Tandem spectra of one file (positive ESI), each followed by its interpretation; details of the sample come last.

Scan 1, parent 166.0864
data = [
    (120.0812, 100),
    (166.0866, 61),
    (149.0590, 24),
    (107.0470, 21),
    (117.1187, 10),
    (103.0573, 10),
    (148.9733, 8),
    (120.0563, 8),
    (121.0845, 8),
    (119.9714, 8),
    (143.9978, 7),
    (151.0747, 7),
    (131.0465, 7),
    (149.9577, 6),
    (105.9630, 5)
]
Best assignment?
Likely formula C9H11NO2 ([M+H]+, ion C9H12NO2+). Confidence 0.96. Elutes at 0.8 min.
Fragment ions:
  120.0812: C8H10N+ loss of CH2O2
  149.0590: C9H9O2+ loss of NH3
  166.0866: C9H12NO2+ precursor
Candidates, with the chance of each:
  Phenylalanine, NC(Cc1ccccc1)C(=O)O as [M+H]+, p=0.21
  Cinnamic acid, O=C(O)C=Cc1ccccc1 as [M+NH4]+, p=0.05
  other, p=0.74

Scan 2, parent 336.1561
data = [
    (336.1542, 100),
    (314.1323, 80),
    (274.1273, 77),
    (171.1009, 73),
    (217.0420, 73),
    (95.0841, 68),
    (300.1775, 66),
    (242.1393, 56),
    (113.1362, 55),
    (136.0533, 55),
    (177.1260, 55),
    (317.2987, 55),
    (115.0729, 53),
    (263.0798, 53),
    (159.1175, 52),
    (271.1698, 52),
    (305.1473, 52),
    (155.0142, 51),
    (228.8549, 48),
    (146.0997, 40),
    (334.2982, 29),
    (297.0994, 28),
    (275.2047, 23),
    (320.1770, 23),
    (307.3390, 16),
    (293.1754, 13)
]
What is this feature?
No confident match or formula. Elutes at 5.2 min.

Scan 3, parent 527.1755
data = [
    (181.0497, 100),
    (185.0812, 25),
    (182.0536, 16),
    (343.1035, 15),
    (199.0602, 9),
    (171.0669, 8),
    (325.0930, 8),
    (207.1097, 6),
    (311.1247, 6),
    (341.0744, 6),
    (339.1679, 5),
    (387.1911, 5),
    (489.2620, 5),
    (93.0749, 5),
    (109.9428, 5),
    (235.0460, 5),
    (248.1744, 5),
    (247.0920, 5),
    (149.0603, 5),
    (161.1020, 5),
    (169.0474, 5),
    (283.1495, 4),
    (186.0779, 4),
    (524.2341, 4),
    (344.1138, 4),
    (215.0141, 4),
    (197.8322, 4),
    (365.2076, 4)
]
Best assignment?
The ion is C24H31O13+. Confidence 0.91. Elutes at 3.4 min.
Fragment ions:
  149.0603: C9H9O2+
  181.0497: C9H9O4+
  185.0812: C9H13O4+
  199.0602: C9H11O5+
  325.0930: C15H17O8+
  343.1035: C15H19O9+

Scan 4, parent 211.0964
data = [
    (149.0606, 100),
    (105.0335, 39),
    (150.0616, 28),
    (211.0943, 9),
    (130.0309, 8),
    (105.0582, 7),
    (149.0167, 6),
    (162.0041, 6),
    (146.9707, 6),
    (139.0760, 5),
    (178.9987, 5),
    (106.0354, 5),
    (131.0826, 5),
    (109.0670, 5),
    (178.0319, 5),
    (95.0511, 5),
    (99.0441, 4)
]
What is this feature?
The ion is C11H15O4+. This ion alone may not settle the call. Confidence 0.95. Elutes at 3.3 min.
Fragment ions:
  99.0441: C5H7O2+
  105.0335: C7H5O+
  139.0760: C8H11O2+ loss of C3H4O2
  149.0606: C9H9O2+ loss of C2H6O2
  211.0943: C11H15O4+ precursor

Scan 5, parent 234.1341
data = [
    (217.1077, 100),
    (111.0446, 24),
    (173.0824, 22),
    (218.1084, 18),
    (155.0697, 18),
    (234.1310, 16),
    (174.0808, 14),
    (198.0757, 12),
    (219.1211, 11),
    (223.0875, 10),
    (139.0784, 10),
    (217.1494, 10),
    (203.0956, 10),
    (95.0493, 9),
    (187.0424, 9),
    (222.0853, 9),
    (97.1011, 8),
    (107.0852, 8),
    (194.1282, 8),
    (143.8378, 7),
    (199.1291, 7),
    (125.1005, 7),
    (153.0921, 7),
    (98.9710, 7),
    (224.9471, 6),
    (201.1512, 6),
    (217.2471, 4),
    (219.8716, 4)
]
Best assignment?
The ion is C10H20NO5+. Confidence 0.99. Elutes at 2.5 min.
Fragment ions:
  95.0493: C6H7O+
  97.1011: C7H13+
  107.0852: C8H11+
  111.0446: C6H7O2+
  155.0697: C8H11O3+ loss of C2H9NO2
  217.1077: C10H17O5+ loss of NH3
  234.1310: C10H20NO5+ precursor

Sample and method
Species: Homo sapiens
MS platform: maXis
Sample: extract: ethanol-water (1:1); clinical group: healthy; material: skin swab; method: C18 reverse phase, ESI positive, maXis
Project: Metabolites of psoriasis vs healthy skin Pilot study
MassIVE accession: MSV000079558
